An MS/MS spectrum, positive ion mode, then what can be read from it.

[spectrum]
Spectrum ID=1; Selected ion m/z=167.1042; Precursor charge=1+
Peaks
• productMz = 81.044 intensity = 2
• productMz = 83.059 intensity = 7
• productMz = 84.958 intensity = 10
• productMz = 85.050 intensity = 13
• productMz = 93.019 intensity = 1
• productMz = 100.088 intensity = 1 annotation = C4H10N3+ loss of C2HN3
• productMz = 102.971 intensity = 1
• productMz = 108.056 intensity = 10 annotation = C5H6N3+ loss of CH5N3
• productMz = 109.027 intensity = 1
• productMz = 109.051 intensity = 1 annotation = C4H5N4+ loss of C2H6N2
• productMz = 110.045 intensity = 2
• productMz = 112.064 intensity = 1
• productMz = 116.952 intensity = 1
• productMz = 125.083 intensity = 19 annotation = C5H9N4+ loss of CH2N2
• productMz = 127.073 intensity = 2
• productMz = 139.074 intensity = 4
• productMz = 140.095 intensity = 1
• productMz = 150.079 intensity = 2
• productMz = 151.076 intensity = 2
• productMz = 167.105 intensity = 100 annotation = C6H11N6+ precursor
Interpretation: Neutral formula C6H10N6 ([M+H]+); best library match Cyromazine, SMILES Nc1nc(N)nc(NC2CC2)n1. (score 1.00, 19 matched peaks). Elutes at 59 s.

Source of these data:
Instrument: maXis
Material: pesticide standard mix 4
Method: LC-MS/MS, qTOF maXis II HD
Run type: standard
Project: Pesticide standards on the qTOF Maxis II HD in positive and negative ionisation mode. Collected for the EU project 3D-Plant2Cells
Repository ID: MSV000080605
